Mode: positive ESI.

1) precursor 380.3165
strong (>30%): 380.316 [C23H42NO3+ (precursor)]
medium (5-30%): 104.071 [C4H10NO2+] 126.055 128.070 [C6H10NO2+] 140.071 [C7H10NO2+] 166.086 [C9H12NO2+] 378.301
weak (<5%): 81.070 [C6H9+] 152.070 [C8H10NO2+] 154.050 [C7H8NO3+]
Assignment: Ion C23H42NO3+, likely [M+H]+ of C23H41NO3; structure open. Class: Pyrrolidines. Observed at 17.5 min.
Candidates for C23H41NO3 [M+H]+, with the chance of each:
- CCCCC(C)CCCCCCCCCCC(O)=C1C(=O)C(C)N(C)C1=O: 35%
- CCC(C)CC(C)CCCCCCCCCCC(O)=C1C(=O)CN(C)C1=O: 4%
- CC(C)CCC(C)CCCCCCCCCCC(O)=C1C(=O)CN(C)C1=O: 4%
- none of these: 57%

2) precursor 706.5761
strong (>30%): 184.073 [C5H15NO4P+]
medium (5-30%): 168.078 [C5H15NO3P+] 185.077 706.575 [C39H81NO7P+ (precursor)]
weak (<5%): 86.097 125.000 563.503 [C36H67O4+ (C3H14NO3P lost)] 704.594
Assignment: [M+H]+ of PC O-31:0, C39H80NO7P (rule-based lipid annotation). Observed at 17.5 min.

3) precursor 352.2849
strong (>30%): 126.055 352.285 [C21H38NO3+ (precursor)]
medium (5-30%): 114.055 [C5H8NO2+] 140.071 [C7H10NO2+] 152.071 [C8H10NO2+]
weak (<5%): 95.086 [C7H11+] 98.060 [C5H8NO+] 124.076 [C7H10NO+] 127.058 350.269
Assignment: Level 3: related to the [M+H]+ ion of a known compound, CCCCCCCCCCCCCC(=O)c1c(O)c(C)n(C)c1O, with +CH2 (+14.0157 Da). So [M+H]+ of C21H37NO3. Most simply one more CH2 (methylated form or homolog), position undetermined. Observed at 17.5 min.

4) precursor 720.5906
strong (>30%): 184.073 [C5H15NO4P+]
medium (5-30%): 185.076 563.503 720.590 [C40H83NO7P+ (precursor)]
weak (<5%): 86.097 125.000 564.507 718.538
Assignment: Lipid: PC O-32:0 (C40H82NO7P, [M+H]+). Observed at 17.5 min.

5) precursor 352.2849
strong (>30%): 352.285 [C21H38NO3+ (precursor)]
medium (5-30%): 114.055 [C5H8NO2+] 126.055 152.071 [C8H10NO2+]
weak (<5%): 95.086 [C7H11+] 124.076 [C7H10NO+] 140.071 [C7H10NO2+] 154.050 [C7H8NO3+ (C14H30 lost)] 166.086 [C9H12NO2+ (C12H26O lost)] 350.269
Assignment: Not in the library, but it fragments like a known compound (CCCCCCCCCCCCCC(=O)c1c(O)c(C)n(C)c1O) offset by +14.0157 = +CH2. Ion C21H38NO3+, neutral C21H37NO3. Reads as one more CH2 (methylated form or homolog). The link is tentative. Observed at 17.5 min.

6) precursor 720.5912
strong (>30%): 184.073 [C5H15NO4P+]
medium (5-30%): 185.076 563.504 720.591 [C40H83NO7P+ (precursor)]
weak (<5%): 86.097 125.000 718.539
Assignment: [M+H]+ of PC O-32:0, C40H82NO7P (rule-based lipid annotation). Only the total of carbons and double bonds is known. Observed at 17.6 min.

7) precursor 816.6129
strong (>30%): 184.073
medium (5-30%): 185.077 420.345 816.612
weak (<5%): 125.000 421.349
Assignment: Not annotated. Observed at 17.6 min.

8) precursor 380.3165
strong (>30%): 380.316 [C23H42NO3+ (precursor)]
medium (5-30%): 126.055 140.070 [C7H10NO2+] 166.086 [C9H12NO2+] 378.301
weak (<5%): 95.086 [C7H11+] 104.071 [C4H10NO2+] 114.055 [C5H8NO2+] 128.071 [C6H10NO2+] 152.071 [C8H10NO2+]
Assignment: Ion C23H42NO3+, likely [M+H]+ of C23H41NO3; structure open. Observed at 17.6 min.
Candidates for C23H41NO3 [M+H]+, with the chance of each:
- CCCCC(C)CCCCCCCCCCC(O)=C1C(=O)C(C)N(C)C1=O: 35%
- CCC(C)CC(C)CCCCCCCCCCC(O)=C1C(=O)CN(C)C1=O: 4%
- CC(C)CCC(C)CCCCCCCCCCC(O)=C1C(=O)CN(C)C1=O: 4%
- none of these: 57%

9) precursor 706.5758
strong (>30%): 184.073 [C5H15NO4P+]
medium (5-30%): 168.078 [C5H15NO3P+] 185.077 706.575 [C39H81NO7P+ (precursor)]
weak (<5%): 86.097 125.000 563.504 704.595
Assignment: Lipid: PC O-31:0 (C39H80NO7P, [M+H]+). Sum composition; the individual chains are not resolved. Observed at 17.6 min.

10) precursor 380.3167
strong (>30%): 380.316 [C23H42NO3+ (precursor)]
medium (5-30%): 128.071 [C6H10NO2+] 140.071 [C7H10NO2+] 166.087 [C9H12NO2+]
weak (<5%): 81.070 [C6H9+] 95.086 [C7H11+] 97.029 [C5H5O2+] 110.060 [C6H8NO+] 112.076 [C6H10NO+] 126.056
Assignment: Level 3: related to the [M+H]+ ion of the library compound, CCCCCCCCCCCCCCCC(=O)c1c(O)c(C)n(C)c1O, with +CH2 (+14.0157 Da). Likely C23H41NO3, observed as [M+H]+. Probably one more CH2 (methylated form or homolog); the site is not known. The scaffold is a hypothesis. Observed at 17.6 min.

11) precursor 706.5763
strong (>30%): 184.073 [C5H15NO4P+]
medium (5-30%): 168.079 [C5H15NO3P+] 185.077 706.576 [C39H81NO7P+ (precursor)]
weak (<5%): 86.097 125.000 563.505 [C36H67O4+ (C3H14NO3P lost)] 704.595
Assignment: Lipid: PC O-31:0 (C39H80NO7P, [M+H]+). Observed at 17.6 min.

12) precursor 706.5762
strong (>30%): 184.073 [C5H15NO4P+]
medium (5-30%): 168.078 [C5H15NO3P+] 185.077 563.504 [C36H67O4+ (C3H14NO3P lost)] 706.575 [C39H81NO7P+ (precursor)]
weak (<5%): 86.096 125.000 704.524 704.593
Assignment: Level 3: PC O-31:0 | C39H80NO7P | [M+H]+. Observed at 17.6 min.

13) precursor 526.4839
strong (>30%): 85.029 [C4H5O2+] 526.483 [C32H64NO4+ (precursor)]
medium (5-30%): 86.032 116.071 [C5H10NO2+] 144.102 [C7H14NO2+] 524.467
weak (<5%): 95.086
Assignment: Ion formula C32H64NO4+; adduct and structure open. Observed at 17.7 min.

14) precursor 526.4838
strong (>30%): 85.029 [C4H5O2+] 526.483 [C32H64NO4+ (precursor)]
medium (5-30%): 144.102 [C7H14NO2+]
weak (<5%): 86.032 95.086 116.071 [C5H10NO2+] 524.468
Assignment: Ion formula C32H64NO4+; adduct and structure open. Class: Fatty Acyls. Observed at 17.7 min.

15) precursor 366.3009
strong (>30%): 366.301 [C22H40NO3+ (precursor)]
medium (5-30%): 114.055 [C5H8NO2+] 126.055 140.071 [C7H10NO2+] 152.071 [C8H10NO2+] 364.285
weak (<5%): 166.087 [C9H12NO2+]
Assignment: C22H39NO3, [M+H]+: CCCCCCCCCCCCCCCC(=O)c1c(O)c(C)n(C)c1O or an isomer (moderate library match). Branching and double-bond position are not determined by this spectrum. Observed at 17.7 min.

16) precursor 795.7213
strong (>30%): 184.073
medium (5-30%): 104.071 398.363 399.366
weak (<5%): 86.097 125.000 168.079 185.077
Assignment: Unassigned. Observed at 17.8 min.

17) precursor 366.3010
strong (>30%): 366.300 [C22H40NO3+ (precursor)]
medium (5-30%): 114.055 [C5H8NO2+] 126.055 140.071 [C7H10NO2+] 152.071 [C8H10NO2+] 364.285
weak (<5%): 128.070 [C6H10NO2+] 140.034 166.087 [C9H12NO2+]
Assignment: Level 3: C22H39NO3 | [M+H]+ | CCCCCCCCCCCCCCCC(=O)c1c(O)c(C)n(C)c1O or isomer The spectrum does not place double bonds or branches. Observed at 17.8 min.

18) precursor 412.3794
strong (>30%): 118.087 [C5H12NO2+]
medium (5-30%): 104.071 [C4H10NO2+] 119.089 154.051 412.379 [C25H50NO3+ (precursor)]
weak (<5%): 312.198 380.353 [C24H46NO2+ (CH4O lost)]
Assignment: Ion C25H50NO3+, likely [M+H]+ of C25H49NO3; structure open. Observed at 17.9 min.

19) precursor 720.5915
strong (>30%): 184.073 [C5H15NO4P+]
medium (5-30%): 185.077 720.591 [C40H83NO7P+ (precursor)]
weak (<5%): 86.097 125.000 563.505
Assignment: [M+H]+ of PC O-32:0, C40H82NO7P (rule-based lipid annotation). Observed at 18.1 min.

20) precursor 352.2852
strong (>30%): 352.285 [C21H38NO3+ (precursor)]
medium (5-30%): 114.055 [C5H8NO2+] 126.056 140.071 [C7H10NO2+] 152.071 [C8H10NO2+]
weak (<5%): 350.270
Assignment: Ion C21H38NO3+, likely [M+H]+ of C21H37NO3; structure open. Observed at 18.1 min.
Candidates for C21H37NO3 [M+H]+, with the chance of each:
- CC(C)CCC(C)CCCCCCCCC(O)=C1C(=O)CN(C)C1=O: 10%
- 3-(1-hydroxyhexadecylidene)-1-methylpyrrolidine-2,4-dione, CCCCCCCCCCCCCCCC(O)=C1C(=O)CN(C)C1=O: 7%
- CCC(C)CCCCCCCCCCCC(O)=C1C(=O)CN(C)C1=O: 5%
- CC(C)CCCCCCCCCCCCC(O)=C1C(=O)CN(C)C1=O: 3%
- none of these: 75%

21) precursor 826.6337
strong (>30%): 184.073 [C5H15NO4P+]
medium (5-30%): 104.071 [C4H10NO2+] 412.379 [C25H50NO3+] 413.382 826.634 [C47H89NO8P+ (precursor)]
weak (<5%): 86.097 118.086 [C5H12NO2+] 125.000 168.079 185.077
Assignment: Ion formula C47H89NO8P+; adduct and structure open. Class: Glycerophospholipids. Observed at 18.1 min.

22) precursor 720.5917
strong (>30%): 184.073 [C5H15NO4P+]
medium (5-30%): 185.077 720.591 [C40H83NO7P+ (precursor)]
weak (<5%): 86.097 125.000
Assignment: Lipid: PC O-32:0 (C40H82NO7P, [M+H]+). Sum composition; the individual chains are not resolved. Observed at 18.1 min.

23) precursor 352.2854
strong (>30%): 126.055 352.285 [C21H38NO3+ (precursor)]
medium (5-30%): 114.055 [C5H8NO2+] 140.070 [C7H10NO2+] 152.071 [C8H10NO2+]
weak (<5%): 350.269
Assignment: Ion C21H38NO3+, likely [M+H]+ of C21H37NO3; structure open. Observed at 18.1 min.
Candidates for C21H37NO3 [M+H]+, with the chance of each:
- CC(C)CCC(C)CCCCCCCCC(O)=C1C(=O)CN(C)C1=O: 10%
- 3-(1-hydroxyhexadecylidene)-1-methylpyrrolidine-2,4-dione, CCCCCCCCCCCCCCCC(O)=C1C(=O)CN(C)C1=O: 7%
- CCC(C)CCCCCCCCCCCC(O)=C1C(=O)CN(C)C1=O: 5%
- CC(C)CCCCCCCCCCCCC(O)=C1C(=O)CN(C)C1=O: 3%
- none of these: 75%

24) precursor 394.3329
strong (>30%): 126.055 394.332 [C24H44NO3+ (precursor)]
medium (5-30%): 114.055 [C5H8NO2+] 140.070 [C7H10NO2+] 152.071 [C8H10NO2+] 165.091 [C10H13O2+]
Assignment: Ion C24H44NO3+, likely [M+H]+ of C24H43NO3; structure open. Observed at 18.2 min.
Candidates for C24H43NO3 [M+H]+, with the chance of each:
- CCC(C)CC(C)CCCCCCCCCCCC(O)=C1C(=O)CN(C)C1=O: 10%
- 1-(2-hydroxyethyl)-3-octadec-1-enylpyrrole-2,5-diol, CCCCCCCCCCCCCCCCC=Cc1cc(O)n(CCO)c1O: 10%
- CC(C)CCC(C)CCCCCCCCCCCC(O)=C1C(=O)CN(C)C1=O: 3%
- none of these: 77%

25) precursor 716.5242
strong (>30%): 184.073 [C5H15NO4P+]
medium (5-30%): 168.078 [C5H15NO3P+] 575.505 [C37H67O4+ (C2H8NO4P lost)] 716.524 [C39H75NO8P+ (precursor)]
weak (<5%): 86.097 95.086 125.000 [C2H6O4P+] 185.076 563.504 [C36H67O4+ (C3H8NO4P lost)] 576.507
Assignment: Ion formula C39H75NO8P+; adduct and structure open. Observed at 21.7 min.

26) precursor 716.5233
strong (>30%): 184.073 [C5H15NO4P+]
medium (5-30%): 168.078 [C5H15NO3P+] 575.505 [C37H67O4+ (C2H8NO4P lost)]
weak (<5%): 95.085 109.101 124.999 185.076 563.504 576.508 716.523 [C39H75NO8P+ (precursor)]
Assignment: Ion formula C39H75NO8P+; adduct and structure open. Class: Glycerophospholipids. Observed at 21.7 min.

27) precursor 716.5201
strong (>30%): 184.073 [C5H15NO4P+]
medium (5-30%): 168.078 [C5H15NO3P+] 575.503 [C37H67O4+ (C2H8NO4P lost)] 716.524 [C39H75NO8P+ (precursor)]
weak (<5%): 86.096 95.086 124.999 185.076 563.503 [C36H67O4+ (C3H8NO4P lost)] 576.508
Assignment: Ion formula C39H75NO8P+; adduct and structure open. Class: Glycerophospholipids. Observed at 21.8 min.

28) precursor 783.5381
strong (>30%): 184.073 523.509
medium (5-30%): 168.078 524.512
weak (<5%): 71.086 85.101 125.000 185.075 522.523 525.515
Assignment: Unknown. Observed at 21.9 min.

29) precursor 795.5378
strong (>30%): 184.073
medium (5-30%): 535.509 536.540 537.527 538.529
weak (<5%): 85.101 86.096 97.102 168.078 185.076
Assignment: Not annotated. Observed at 21.9 min.

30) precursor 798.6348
strong (>30%): 184.073 [C5H15NO4P+]
medium (5-30%): 185.076 535.510 [C35H67O3+] 536.540 [C35H70NO2+] 537.526 [C35H69O3+] 538.527 798.637 [C46H89NO7P+ (precursor)]
weak (<5%): 85.101 86.096 168.078
Assignment: Lipid: PC O-38:3 (C46H88NO7P, [M+H]+). Observed at 22.0 min.

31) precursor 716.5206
strong (>30%): 184.073 [C5H15NO4P+]
medium (5-30%): 95.086 [C7H11+] 168.078 [C5H15NO3P+] 575.504 [C37H67O4+ (C2H8NO4P lost)] 576.507 716.525 [C39H75NO8P+ (precursor)]
Assignment: Ion formula C39H75NO8P+; adduct and structure open. Observed at 22.0 min.

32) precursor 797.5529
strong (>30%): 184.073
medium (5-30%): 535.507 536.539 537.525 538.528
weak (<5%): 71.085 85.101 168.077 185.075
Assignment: Unknown. Observed at 22.0 min.

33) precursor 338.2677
strong (>30%): 338.268 [C20H36NO3+ (precursor)]
medium (5-30%): 126.054 128.070 [C6H10NO2+] 140.070 [C7H10NO2+ (C13H26O lost)] 152.070 [C8H10NO2+ (C12H26O lost)] 154.049 [C7H8NO3+ (C13H28 lost)] 166.086 [C9H12NO2+ (C11H24O lost)] 336.253
weak (<5%): 114.055 [C5H8NO2+] 172.060
Assignment: C20H35NO3, [M+H]+: CCCCCCCCCCCCCC(=O)c1c(O)c(C)n(C)c1O or an isomer (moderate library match). Branching and double-bond position are not determined by this spectrum. Observed at 22.1 min.

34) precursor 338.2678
strong (>30%): 338.269 [C20H36NO3+ (precursor)]
medium (5-30%): 114.054 [C5H8NO2+] 126.055 128.070 [C6H10NO2+] 140.070 [C7H10NO2+ (C13H26O lost)] 152.070 [C8H10NO2+ (C12H26O lost)] 154.049 [C7H8NO3+ (C13H28 lost)] 166.086 [C9H12NO2+ (C11H24O lost)] 336.253
weak (<5%): 172.060
Assignment: [M+H]+ of C20H35NO3; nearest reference C(CCCCCCCC)CCCCC(=O)c1c(O)c(C)n(C)c1O, or a close isomer. The spectrum does not place double bonds or branches. Observed at 22.7 min.

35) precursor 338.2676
strong (>30%): 338.269 [C20H36NO3+ (precursor)]
medium (5-30%): 126.055 128.070 [C6H10NO2+] 140.070 [C7H10NO2+ (C13H26O lost)] 152.071 [C8H10NO2+ (C12H26O lost)] 154.050 [C7H8NO3+ (C13H28 lost)] 166.086 [C9H12NO2+ (C11H24O lost)] 336.253
weak (<5%): 114.054 [C5H8NO2+] 172.060
Assignment: [M+H]+ of C20H35NO3; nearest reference CCCCCCCCCCCCCC(=O)c1c(O)c(C)n(C)c1O, or a close isomer. The spectrum does not place double bonds or branches. Observed at 22.7 min.

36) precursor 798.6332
strong (>30%): 184.073 [C5H15NO4P+]
medium (5-30%): 185.076 535.508 [C35H67O3+] 536.539 [C35H70NO2+] 537.526 [C35H69O3+] 538.528 798.636 [C46H89NO7P+ (precursor)]
weak (<5%): 86.097 124.999 168.077
Assignment: ether phosphatidylcholine; PC O-38:3; C46H88NO7P; [M+H]+. Sum composition; the individual chains are not resolved. Observed at 24.4 min.

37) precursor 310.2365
strong (>30%): 310.238 [C18H32NO3+ (precursor)]
medium (5-30%): 128.070 [C6H10NO2+ (C12H22O lost)] 140.071 [C7H10NO2+ (C11H22O lost)] 166.086 [C9H12NO2+ (C9H20O lost)]
weak (<5%): 95.086 [C7H11+] 109.101 [C8H13+] 110.060 [C6H8NO+] 126.055 152.070 [C8H10NO2+ (C10H22O lost)]
Assignment: C18H31NO3, [M+H]+: CCCCCCCCCCCC(=O)c1c(O)c(C)n(C)c1O or an isomer (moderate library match). Chain isomers are possible. Observed at 24.4 min.

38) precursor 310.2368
strong (>30%): 310.237 [C18H32NO3+ (precursor)]
medium (5-30%): 126.055 140.070 [C7H10NO2+ (C11H22O lost)] 166.086 [C9H12NO2+ (C9H20O lost)]
weak (<5%): 81.069 [C6H9+] 95.086 [C7H11+] 110.060 [C6H8NO+] 124.075 [C7H10NO+ (C11H22O2 lost)] 128.070 [C6H10NO2+ (C12H22O lost)] 152.070 [C8H10NO2+ (C10H22O lost)]
Assignment: Level 3: C18H31NO3 | [M+H]+ | CCCCCCCCCCCC(=O)c1c(O)c(C)n(C)c1O or isomer Chain isomers are possible. Observed at 24.5 min.

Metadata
Sample origin: Melophlus (sponge)
Sample: material: frozen sponge tissue; method: C18 reversed phase, positive ESI, Bruker ImpactII Qq-TOF; extract: dichloromethane-methanol (1:1); setting: Guam
Data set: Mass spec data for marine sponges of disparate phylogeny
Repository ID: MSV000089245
